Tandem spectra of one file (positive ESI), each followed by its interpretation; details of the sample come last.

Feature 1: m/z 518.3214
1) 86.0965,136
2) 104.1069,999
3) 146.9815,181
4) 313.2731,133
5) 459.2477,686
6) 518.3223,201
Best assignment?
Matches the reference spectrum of LPC 16:0: C24H50NO7P, ion [M+Na]+. Belongs to lysophosphatidylcholine. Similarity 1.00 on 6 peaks. RT 294 s.
Annotated peaks: m/z 86.0965 C5H12N+; m/z 104.1069 C5H14NO+; m/z 146.9815 C2H5NaO4P+; m/z 313.2731 C19H37O3+; m/z 459.2477 C21H41NaO7P+ loss of C3H9N; m/z 518.3223 C24H50NNaO7P+ (precursor)

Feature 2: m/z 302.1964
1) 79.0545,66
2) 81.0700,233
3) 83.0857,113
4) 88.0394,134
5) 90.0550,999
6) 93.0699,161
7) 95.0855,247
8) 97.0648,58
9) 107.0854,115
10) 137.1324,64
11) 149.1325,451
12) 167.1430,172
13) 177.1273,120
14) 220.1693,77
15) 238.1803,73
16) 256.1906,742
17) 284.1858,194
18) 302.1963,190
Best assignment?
C15H28NO5+; most likely C15H27NO5 as [M+H]+. No structure assigned. Confidence 0.97. RT 234 s.
Annotated peaks: m/z 79.0545 C6H7+; m/z 81.0700 C6H9+; m/z 83.0857 C6H11+; m/z 88.0394 C3H6NO2+; m/z 90.0550 C3H8NO2+; m/z 93.0699 C7H9+; m/z 95.0855 C7H11+; m/z 97.0648 C6H9O+; m/z 107.0854 C8H11+; m/z 137.1324 C10H17+; m/z 149.1325 C11H17+; m/z 167.1430 C11H19O+; m/z 177.1273 C12H17O+; m/z 220.1693 C14H22NO+ loss of CH6O4; m/z 238.1803 C14H24NO2+ loss of CH2O2 + H2O; m/z 256.1906 C14H26NO3+ loss of CH2O2; m/z 284.1858 C15H26NO4+ loss of H2O; m/z 302.1963 C15H28NO5+ (precursor)

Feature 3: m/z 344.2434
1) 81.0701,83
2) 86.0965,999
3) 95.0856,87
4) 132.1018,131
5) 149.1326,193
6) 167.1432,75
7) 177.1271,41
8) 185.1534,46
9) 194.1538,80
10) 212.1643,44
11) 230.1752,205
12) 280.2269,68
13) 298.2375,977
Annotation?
C18H34NO5+; most likely C18H33NO5 as [M+H]+. No structure assigned. Likely class: Carboxylic acids and derivatives. Confidence 0.96. RT 263 s.
Annotated peaks: m/z 81.0701 C6H9+; m/z 86.0965 C5H12N+; m/z 95.0856 C7H11+; m/z 132.1018 C6H14NO2+; m/z 149.1326 C11H17+; m/z 167.1432 C11H19O+; m/z 177.1271 C12H17O+; m/z 185.1534 C11H21O2+; m/z 194.1538 C12H20NO+; m/z 212.1643 C12H22NO2+; m/z 230.1752 C12H24NO3+; m/z 280.2269 C17H30NO2+ loss of CH2O2 + H2O; m/z 298.2375 C17H32NO3+ loss of CH2O2

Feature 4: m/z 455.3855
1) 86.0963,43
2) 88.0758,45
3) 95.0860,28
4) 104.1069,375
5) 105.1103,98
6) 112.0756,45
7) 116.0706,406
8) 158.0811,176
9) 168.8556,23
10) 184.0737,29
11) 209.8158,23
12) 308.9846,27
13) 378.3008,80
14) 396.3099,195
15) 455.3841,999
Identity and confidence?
Ion formula C26H51N2O4+; adduct and structure open. Confidence 1.00. RT 272 s.
Annotated peaks: m/z 86.0963 C5H12N+; m/z 88.0758 C4H10NO+; m/z 95.0860 C7H11+; m/z 104.1069 C5H14NO+; m/z 112.0756 C6H10NO+; m/z 116.0706 C5H10NO2+; m/z 158.0811 C7H12NO3+; m/z 378.3008 C23H40NO3+ loss of C3H11NO; m/z 396.3099 C23H42NO4+ loss of C3H9N; m/z 455.3841 C26H51N2O4+ (precursor)

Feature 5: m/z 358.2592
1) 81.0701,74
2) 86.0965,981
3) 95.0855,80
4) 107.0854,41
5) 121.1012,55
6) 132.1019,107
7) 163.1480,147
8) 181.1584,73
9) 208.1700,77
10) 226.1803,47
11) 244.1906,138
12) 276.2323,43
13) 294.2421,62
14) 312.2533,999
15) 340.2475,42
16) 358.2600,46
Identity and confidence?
C19H36NO5+; most likely C19H35NO5 as [M+H]+. No structure assigned. Likely class: Carboxylic acids and derivatives. Confidence 0.86. RT 281 s.
Annotated peaks: m/z 81.0701 C6H9+; m/z 86.0965 C5H12N+; m/z 95.0855 C7H11+; m/z 107.0854 C8H11+; m/z 121.1012 C9H13+; m/z 132.1019 C6H14NO2+; m/z 163.1480 C12H19+; m/z 181.1584 C12H21O+; m/z 208.1700 C13H22NO+; m/z 226.1803 C13H24NO2+; m/z 244.1906 C13H26NO3+; m/z 276.2323 C18H30NO+ loss of CH6O4; m/z 294.2421 C18H32NO2+ loss of CH2O2 + H2O; m/z 312.2533 C18H34NO3+ loss of CH2O2; m/z 340.2475 C19H34NO4+ loss of H2O; m/z 358.2600 C19H36NO5+ (precursor)

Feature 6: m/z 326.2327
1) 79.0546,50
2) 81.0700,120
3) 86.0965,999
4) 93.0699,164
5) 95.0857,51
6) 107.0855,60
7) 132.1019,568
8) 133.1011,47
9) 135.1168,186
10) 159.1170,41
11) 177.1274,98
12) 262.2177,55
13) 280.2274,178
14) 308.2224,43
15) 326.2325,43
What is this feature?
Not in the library, but it fragments like 3-hydroxylauroyl leucine (CCCCCCCCCC(O)CC(=O)NC(CC(C)C)C(=O)O) offset by -4.0313 = -H4. Ion C18H32NO4+, neutral C18H31NO4. Reads as four fewer hydrogens (two more double bonds or rings). The formula is firmer than the structure. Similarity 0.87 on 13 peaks. RT 253 s.
Annotated peaks: m/z 79.0546 C6H7+; m/z 81.0700 C6H9+; m/z 86.0965 C5H12N+; m/z 93.0699 C7H9+; m/z 95.0857 C7H11+; m/z 107.0855 C8H11+; m/z 132.1019 C6H14NO2+; m/z 159.1170 C12H15+; m/z 177.1274 C12H17O+; m/z 280.2274 C17H30NO2+ loss of CH2O2; m/z 308.2224 C18H30NO3+ loss of H2O; m/z 326.2325 C18H32NO4+ (precursor)

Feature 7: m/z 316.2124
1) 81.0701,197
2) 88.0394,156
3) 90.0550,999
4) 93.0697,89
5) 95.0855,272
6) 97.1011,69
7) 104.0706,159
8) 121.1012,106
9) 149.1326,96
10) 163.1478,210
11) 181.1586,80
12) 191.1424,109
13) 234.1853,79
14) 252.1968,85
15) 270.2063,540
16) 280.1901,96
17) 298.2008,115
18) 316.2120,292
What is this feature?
C16H30NO5+; most likely C16H29NO5 as [M+H]+. No structure assigned. Confidence 0.95. RT 247 s.
Annotated peaks: m/z 81.0701 C6H9+; m/z 88.0394 C3H6NO2+; m/z 90.0550 C3H8NO2+; m/z 93.0697 C7H9+; m/z 95.0855 C7H11+; m/z 97.1011 C7H13+; m/z 104.0706 C4H10NO2+; m/z 121.1012 C9H13+; m/z 149.1326 C11H17+; m/z 163.1478 C12H19+; m/z 181.1586 C12H21O+; m/z 191.1424 C13H19O+; m/z 234.1853 C15H24NO+ loss of CH6O4; m/z 252.1968 C15H26NO2+ loss of CH2O2 + H2O; m/z 270.2063 C15H28NO3+ loss of CH2O2; m/z 280.1901 C16H26NO3+ loss of 2 H2O; m/z 298.2008 C16H28NO4+ loss of H2O; m/z 316.2120 C16H30NO5+ (precursor)

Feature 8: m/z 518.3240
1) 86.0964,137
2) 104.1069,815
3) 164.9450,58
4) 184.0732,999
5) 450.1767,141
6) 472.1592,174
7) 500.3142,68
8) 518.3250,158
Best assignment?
Level 3: LPC 18:3 | C26H48NO7P | [M+H]+. RT 271 s.
Annotated peaks: m/z 86.0964 C5H12N+; m/z 104.1069 C5H14NO+; m/z 184.0732 C5H15NO4P+; m/z 500.3142 C26H47NO6P+ loss of H2O; m/z 518.3250 C26H49NO7P+ (precursor)

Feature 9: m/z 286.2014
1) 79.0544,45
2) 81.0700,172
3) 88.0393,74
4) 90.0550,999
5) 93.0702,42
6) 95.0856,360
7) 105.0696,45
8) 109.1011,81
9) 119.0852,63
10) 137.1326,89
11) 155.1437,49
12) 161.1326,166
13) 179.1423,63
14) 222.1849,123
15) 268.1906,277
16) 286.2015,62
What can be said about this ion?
Ion formula C15H28NO4+; adduct and structure open. Likely class: Carboxylic acids and derivatives. Confidence 1.00. RT 236 s.
Annotated peaks: m/z 79.0544 C6H7+; m/z 81.0700 C6H9+; m/z 88.0393 C3H6NO2+; m/z 90.0550 C3H8NO2+; m/z 93.0702 C7H9+; m/z 95.0856 C7H11+; m/z 105.0696 C8H9+; m/z 109.1011 C8H13+; m/z 119.0852 C9H11+; m/z 137.1326 C10H17+; m/z 155.1437 C10H19O+; m/z 161.1326 C12H17+; m/z 179.1423 C12H19O+; m/z 222.1849 C14H24NO+ loss of CH2O2 + H2O; m/z 268.1906 C15H26NO3+ loss of H2O; m/z 286.2015 C15H28NO4+ (precursor)

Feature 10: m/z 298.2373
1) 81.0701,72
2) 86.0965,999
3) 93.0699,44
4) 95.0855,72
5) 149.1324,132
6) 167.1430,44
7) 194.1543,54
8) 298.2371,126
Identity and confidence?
Ion formula C17H32NO3+; adduct and structure open. Confidence 1.00. RT 273 s.
Annotated peaks: m/z 81.0701 C6H9+; m/z 86.0965 C5H12N+; m/z 93.0699 C7H9+; m/z 95.0855 C7H11+; m/z 149.1324 C11H17+; m/z 167.1430 C11H19O+; m/z 194.1543 C12H20NO+; m/z 298.2371 C17H32NO3+ (precursor)

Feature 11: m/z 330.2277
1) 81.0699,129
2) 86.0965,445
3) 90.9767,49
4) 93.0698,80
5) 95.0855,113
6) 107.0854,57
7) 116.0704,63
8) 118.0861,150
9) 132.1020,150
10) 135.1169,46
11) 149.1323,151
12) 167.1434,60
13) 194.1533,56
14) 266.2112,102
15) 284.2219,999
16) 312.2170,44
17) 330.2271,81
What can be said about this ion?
C17H32NO5+; most likely C17H31NO5 as [M+H]+. No structure assigned. Likely class: Carboxylic acids and derivatives. Confidence 0.94. RT 251 s.
Annotated peaks: m/z 81.0699 C6H9+; m/z 86.0965 C5H12N+; m/z 93.0698 C7H9+; m/z 95.0855 C7H11+; m/z 107.0854 C8H11+; m/z 116.0704 C5H10NO2+; m/z 118.0861 C5H12NO2+; m/z 132.1020 C6H14NO2+; m/z 135.1169 C10H15+; m/z 149.1323 C11H17+; m/z 167.1434 C11H19O+; m/z 194.1533 C12H20NO+; m/z 266.2112 C16H28NO2+ loss of CH2O2 + H2O; m/z 284.2219 C16H30NO3+ loss of CH2O2; m/z 312.2170 C17H30NO4+ loss of H2O; m/z 330.2271 C17H32NO5+ (precursor)

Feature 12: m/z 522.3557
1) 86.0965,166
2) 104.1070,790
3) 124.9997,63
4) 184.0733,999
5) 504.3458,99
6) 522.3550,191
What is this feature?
Fragments are those of a lysophosphatidylcholine. Mass fits LPC 18:1, C26H52NO7P, as [M+H]+. RT 310 s.
Annotated peaks: m/z 86.0965 C5H12N+; m/z 104.1070 C5H14NO+; m/z 124.9997 C2H6O4P+; m/z 184.0733 C5H15NO4P+; m/z 504.3458 C26H51NO6P+ loss of H2O; m/z 522.3550 C26H53NO7P+ (precursor)

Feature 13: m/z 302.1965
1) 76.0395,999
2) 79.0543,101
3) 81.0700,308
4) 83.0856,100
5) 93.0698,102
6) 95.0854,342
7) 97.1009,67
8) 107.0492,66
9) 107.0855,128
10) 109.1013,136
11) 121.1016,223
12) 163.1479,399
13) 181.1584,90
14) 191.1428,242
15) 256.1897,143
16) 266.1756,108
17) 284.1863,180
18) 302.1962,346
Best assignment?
C15H28NO5+; most likely C15H27NO5 as [M+H]+. No structure assigned. Likely class: Carboxylic acids and derivatives. Confidence 0.71. RT 240 s.
Annotated peaks: m/z 76.0395 C2H6NO2+; m/z 79.0543 C6H7+; m/z 81.0700 C6H9+; m/z 83.0856 C6H11+; m/z 93.0698 C7H9+; m/z 95.0854 C7H11+; m/z 97.1009 C7H13+; m/z 107.0492 C7H7O+; m/z 107.0855 C8H11+; m/z 109.1013 C8H13+; m/z 121.1016 C9H13+; m/z 163.1479 C12H19+; m/z 181.1584 C12H21O+; m/z 191.1428 C13H19O+; m/z 266.1756 C15H24NO3+ loss of 2 H2O; m/z 284.1863 C15H26NO4+ loss of H2O; m/z 302.1962 C15H28NO5+ (precursor)

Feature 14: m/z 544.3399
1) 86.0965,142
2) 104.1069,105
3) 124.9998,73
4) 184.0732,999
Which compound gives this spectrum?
[M+H]+ of LPC 20:4, C28H50NO7P (rule-based lipid annotation). RT 279 s.
Annotated peaks: m/z 86.0965 C5H12N+; m/z 104.1069 C5H14NO+; m/z 124.9998 C2H6O4P+; m/z 184.0732 C5H15NO4P+

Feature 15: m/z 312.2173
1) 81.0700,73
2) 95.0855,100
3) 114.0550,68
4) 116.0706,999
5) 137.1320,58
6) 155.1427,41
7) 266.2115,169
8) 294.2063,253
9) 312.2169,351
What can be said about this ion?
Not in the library, but it fragments like 3-hydroxydecanoyl proline (CCCCCCCC(O)CC(=O)N1CCCC1C(=O)O) offset by +26.0157 = +C2H2. So [M+H]+ of C17H29NO4. The scaffold is a hypothesis. RT 246 s.
Annotated peaks: m/z 81.0700 C6H9+; m/z 95.0855 C7H11+; m/z 114.0550 C5H8NO2+; m/z 116.0706 C5H10NO2+; m/z 137.1320 C10H17+; m/z 266.2115 C16H28NO2+ loss of CH2O2; m/z 294.2063 C17H28NO3+ loss of H2O; m/z 312.2169 C17H30NO4+ (precursor)

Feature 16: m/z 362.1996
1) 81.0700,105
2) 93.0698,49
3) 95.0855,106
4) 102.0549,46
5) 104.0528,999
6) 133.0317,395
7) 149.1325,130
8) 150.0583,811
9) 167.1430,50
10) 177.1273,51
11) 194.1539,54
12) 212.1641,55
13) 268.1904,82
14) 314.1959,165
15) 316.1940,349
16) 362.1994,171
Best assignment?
C17H32NO5S+; most likely C17H31NO5S as [M+H]+. No structure assigned. Likely class: Carboxylic acids and derivatives. Confidence 0.99. RT 252 s.
Annotated peaks: m/z 81.0700 C6H9+; m/z 93.0698 C7H9+; m/z 95.0855 C7H11+; m/z 102.0549 C4H8NO2+; m/z 104.0528 C4H10NS+; m/z 133.0317 C5H9O2S+; m/z 149.1325 C11H17+; m/z 150.0583 C5H12NO2S+; m/z 167.1430 C11H19O+; m/z 177.1273 C12H17O+; m/z 194.1539 C12H20NO+; m/z 212.1641 C12H22NO2+; m/z 268.1904 C15H26NO3+ loss of C2H6O2S; m/z 314.1959 C16H28NO5+ loss of CH4S; m/z 316.1940 C16H30NO3S+ loss of CH2O2; m/z 362.1994 C17H32NO5S+ (precursor)

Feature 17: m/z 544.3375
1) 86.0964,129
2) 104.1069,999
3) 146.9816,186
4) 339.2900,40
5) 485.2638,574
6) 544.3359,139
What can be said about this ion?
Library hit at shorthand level: LPC 18:1 | C26H52NO7P | [M+Na]+. Double-bond position and branching are not determined. (lysophosphatidylcholine). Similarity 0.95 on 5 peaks. RT 307 s.
Annotated peaks: m/z 86.0964 C5H12N+; m/z 104.1069 C5H14NO+; m/z 146.9816 C2H5NaO4P+; m/z 339.2900 C21H39O3+; m/z 485.2638 C23H43NaO7P+ loss of C3H9N; m/z 544.3359 C26H52NNaO7P+ (precursor)

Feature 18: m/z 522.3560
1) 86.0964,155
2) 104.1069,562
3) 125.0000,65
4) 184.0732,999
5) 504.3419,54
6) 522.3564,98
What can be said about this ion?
[M+H]+ of LPC 18:1, C26H52NO7P (rule-based lipid annotation). RT 305 s.
Annotated peaks: m/z 86.0964 C5H12N+; m/z 104.1069 C5H14NO+; m/z 125.0000 C2H6O4P+; m/z 184.0732 C5H15NO4P+; m/z 522.3564 C26H53NO7P+ (precursor)

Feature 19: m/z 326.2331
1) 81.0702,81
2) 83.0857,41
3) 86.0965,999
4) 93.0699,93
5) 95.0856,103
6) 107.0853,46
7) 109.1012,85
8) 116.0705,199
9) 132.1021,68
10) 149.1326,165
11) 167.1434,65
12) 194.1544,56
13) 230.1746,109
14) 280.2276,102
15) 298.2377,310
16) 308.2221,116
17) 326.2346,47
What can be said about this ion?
Ion formula C18H32NO4+; adduct and structure open. Likely class: Carboxylic acids and derivatives. Confidence 0.99. RT 265 s.
Annotated peaks: m/z 81.0702 C6H9+; m/z 83.0857 C6H11+; m/z 86.0965 C5H12N+; m/z 93.0699 C7H9+; m/z 95.0856 C7H11+; m/z 107.0853 C8H11+; m/z 109.1012 C8H13+; m/z 116.0705 C5H10NO2+; m/z 132.1021 C6H14NO2+; m/z 149.1326 C11H17+; m/z 167.1434 C11H19O+; m/z 194.1544 C12H20NO+; m/z 230.1746 C12H24NO3+ loss of C6H8O; m/z 280.2276 C17H30NO2+ loss of CH2O2; m/z 298.2377 C17H32NO3+ loss of CO; m/z 308.2221 C18H30NO3+ loss of H2O; m/z 326.2346 C18H32NO4+ (precursor)

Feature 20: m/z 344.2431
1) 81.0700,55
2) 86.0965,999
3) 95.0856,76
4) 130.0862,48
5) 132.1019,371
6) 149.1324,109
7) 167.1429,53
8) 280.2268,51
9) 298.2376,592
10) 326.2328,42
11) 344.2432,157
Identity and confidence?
Level 3: related to the [M+H]+ ion of 3-hydroxylauroyl leucine, CCCCCCCCCC(O)CC(=O)NC(CC(C)C)C(=O)O, with +O -H2 (+13.9793 Da). That gives C18H33NO5 ([M+H]+). Likely change: CH2 oxidized to a carbonyl. The scaffold is a hypothesis. RT 269 s.
Annotated peaks: m/z 81.0700 C6H9+; m/z 86.0965 C5H12N+; m/z 95.0856 C7H11+; m/z 130.0862 C6H12NO2+; m/z 132.1019 C6H14NO2+; m/z 280.2268 C17H30NO2+ loss of CH2O2 + H2O; m/z 298.2376 C17H32NO3+ loss of CH2O2; m/z 326.2328 C18H32NO4+ loss of H2O; m/z 344.2432 C18H34NO5+ (precursor)

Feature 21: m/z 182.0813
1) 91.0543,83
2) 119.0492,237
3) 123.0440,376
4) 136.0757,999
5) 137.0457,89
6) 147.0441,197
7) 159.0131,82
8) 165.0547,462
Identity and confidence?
Tyrosine, C9H11NO3, [M+H]+, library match (level 2). SMILES NC(Cc1ccc(O)cc1)C(=O)O. Class: Organic acids and derivatives / Carboxylic acids and derivatives. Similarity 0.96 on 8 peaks. RT 25 s.
Annotated peaks: m/z 91.0543 C7H7+ loss of C2H5NO3; m/z 119.0492 C8H7O+ loss of CH5NO2; m/z 123.0440 C7H7O2+ loss of C2H5NO; m/z 136.0757 C8H10NO+ loss of CH2O2; m/z 147.0441 C9H7O2+ loss of H2O + NH3; m/z 165.0547 C9H9O3+ loss of NH3

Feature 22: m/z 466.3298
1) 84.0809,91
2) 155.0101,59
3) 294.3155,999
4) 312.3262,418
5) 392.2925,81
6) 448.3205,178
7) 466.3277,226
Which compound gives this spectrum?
C23H49NO6P+; most likely C23H48NO6P as [M+H]+. No structure assigned. Likely class: Glycerophospholipids. Confidence 0.96. RT 337 s.
Annotated peaks: m/z 84.0809 C5H10N+; m/z 155.0101 C3H8O5P+; m/z 294.3155 C20H40N+; m/z 312.3262 C20H42NO+; m/z 392.2925 C20H43NO4P+ loss of C3H6O2; m/z 466.3277 C23H49NO6P+ (precursor)

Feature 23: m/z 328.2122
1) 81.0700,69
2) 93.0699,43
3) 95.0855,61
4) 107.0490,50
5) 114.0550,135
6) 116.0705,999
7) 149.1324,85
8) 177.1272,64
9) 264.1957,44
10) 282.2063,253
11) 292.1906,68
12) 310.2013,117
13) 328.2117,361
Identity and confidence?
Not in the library, but it fragments like 3-hydroxyundecanoyl proline (CCCCCCCCC(O)CC(=O)N1CCCC1C(=O)O) offset by +27.9949 = +CO. Ion C17H30NO5+, neutral C17H29NO5. The scaffold is a hypothesis. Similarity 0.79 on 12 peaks. RT 240 s.
Annotated peaks: m/z 81.0700 C6H9+; m/z 93.0699 C7H9+; m/z 95.0855 C7H11+; m/z 107.0490 C7H7O+; m/z 114.0550 C5H8NO2+; m/z 116.0705 C5H10NO2+; m/z 149.1324 C11H17+; m/z 177.1272 C12H17O+; m/z 264.1957 C16H26NO2+ loss of CH2O2 + H2O; m/z 282.2063 C16H28NO3+ loss of CH2O2; m/z 310.2013 C17H28NO4+ loss of H2O; m/z 328.2117 C17H30NO5+ (precursor)

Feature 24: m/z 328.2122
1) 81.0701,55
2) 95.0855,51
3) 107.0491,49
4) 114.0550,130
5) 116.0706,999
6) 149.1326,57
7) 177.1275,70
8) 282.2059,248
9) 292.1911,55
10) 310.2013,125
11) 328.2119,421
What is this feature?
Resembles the [M+H]+ spectrum of 3-hydroxyundecanoyl proline (CCCCCCCCC(O)CC(=O)N1CCCC1C(=O)O, m/z 300.2169); the precursor differs by +CO. So [M+H]+ of C17H29NO5. The link is tentative. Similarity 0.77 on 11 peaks. RT 245 s.
Annotated peaks: m/z 81.0701 C6H9+; m/z 95.0855 C7H11+; m/z 107.0491 C7H7O+; m/z 114.0550 C5H8NO2+; m/z 116.0706 C5H10NO2+; m/z 149.1326 C11H17+; m/z 177.1275 C12H17O+; m/z 282.2059 C16H28NO3+ loss of CH2O2; m/z 310.2013 C17H28NO4+ loss of H2O; m/z 328.2119 C17H30NO5+ (precursor)

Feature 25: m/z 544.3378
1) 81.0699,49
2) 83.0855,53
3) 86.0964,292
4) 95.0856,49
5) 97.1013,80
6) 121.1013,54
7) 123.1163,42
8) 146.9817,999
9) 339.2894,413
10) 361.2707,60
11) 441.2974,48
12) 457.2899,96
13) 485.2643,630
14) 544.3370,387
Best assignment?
C26H52NNaO7P+; most likely C26H52NO7P as [M+Na]+. No structure assigned. Likely class: Glycerophospholipids. Confidence 0.96. RT 296 s.
Annotated peaks: m/z 81.0699 C6H9+; m/z 83.0855 C6H11+; m/z 86.0964 C5H12N+; m/z 95.0856 C7H11+; m/z 97.1013 C7H13+; m/z 121.1013 C9H13+; m/z 123.1163 C9H15+; m/z 146.9817 C2H5NaO4P+; m/z 339.2894 C21H39O3+; m/z 361.2707 C21H38NaO3+; m/z 485.2643 C23H43NaO7P+ loss of C3H9N; m/z 544.3370 C26H52NNaO7P+ (precursor)

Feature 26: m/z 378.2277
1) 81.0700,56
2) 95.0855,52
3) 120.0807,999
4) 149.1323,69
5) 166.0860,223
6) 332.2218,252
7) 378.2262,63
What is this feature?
C21H32NO5+; most likely C21H31NO5 as [M+H]+. No structure assigned. Likely class: Carboxylic acids and derivatives. Confidence 0.97. RT 276 s.
Annotated peaks: m/z 81.0700 C6H9+; m/z 95.0855 C7H11+; m/z 120.0807 C8H10N+; m/z 149.1323 C11H17+; m/z 166.0860 C9H12NO2+; m/z 332.2218 C20H30NO3+ loss of CH2O2; m/z 378.2262 C21H32NO5+ (precursor)

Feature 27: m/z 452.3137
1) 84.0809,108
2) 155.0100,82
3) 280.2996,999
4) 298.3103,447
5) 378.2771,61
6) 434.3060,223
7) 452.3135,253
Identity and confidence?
C22H46NO6P, [M+H]+: LPE O-17:1 or an isomer (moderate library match). Compound class: ether lysophosphatidylethanolamine. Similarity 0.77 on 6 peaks. RT 311 s.
Annotated peaks: m/z 84.0809 C5H10N+; m/z 155.0100 C3H8O5P+; m/z 280.2996 C19H38N+; m/z 298.3103 C19H40NO+; m/z 452.3135 C22H47NO6P+ (precursor)

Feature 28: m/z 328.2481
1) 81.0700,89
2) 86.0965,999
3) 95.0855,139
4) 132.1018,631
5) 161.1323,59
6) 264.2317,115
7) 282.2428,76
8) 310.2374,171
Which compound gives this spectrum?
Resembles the [M+H]+ spectrum of 3-hydroxydecanoyl leucine (CCCCCCCC(O)CC(=O)NC(CC(C)C)C(=O)O, m/z 302.2326); the precursor differs by +C2H2. Formula C18H33NO4, [M+H]+. Probably C2H2 more (two carbons and a double bond); the site is not known. RT 269 s.
Annotated peaks: m/z 81.0700 C6H9+; m/z 86.0965 C5H12N+; m/z 95.0855 C7H11+; m/z 132.1018 C6H14NO2+; m/z 161.1323 C12H17+; m/z 264.2317 C17H30NO+ loss of CH2O2 + H2O; m/z 282.2428 C17H32NO2+ loss of CH2O2; m/z 310.2374 C18H32NO3+ loss of H2O

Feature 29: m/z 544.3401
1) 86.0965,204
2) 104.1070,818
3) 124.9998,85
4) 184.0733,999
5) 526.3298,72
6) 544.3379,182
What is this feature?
[M+H]+ of LPC 20:4, C28H50NO7P (rule-based lipid annotation). RT 284 s.
Annotated peaks: m/z 86.0965 C5H12N+; m/z 104.1070 C5H14NO+; m/z 124.9998 C2H6O4P+; m/z 184.0733 C5H15NO4P+; m/z 526.3298 C28H49NO6P+ loss of H2O; m/z 544.3379 C28H51NO7P+ (precursor)

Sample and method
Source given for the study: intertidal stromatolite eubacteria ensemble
Acquired on: Q Exactive
Preparation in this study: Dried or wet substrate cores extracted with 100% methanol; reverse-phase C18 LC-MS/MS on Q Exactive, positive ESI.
Setting: Inflow of pool
Core depth: middle
Method: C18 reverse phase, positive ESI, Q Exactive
Time: day 1
Material: stromatolite substrate core
Extract: methanol (100%)
Data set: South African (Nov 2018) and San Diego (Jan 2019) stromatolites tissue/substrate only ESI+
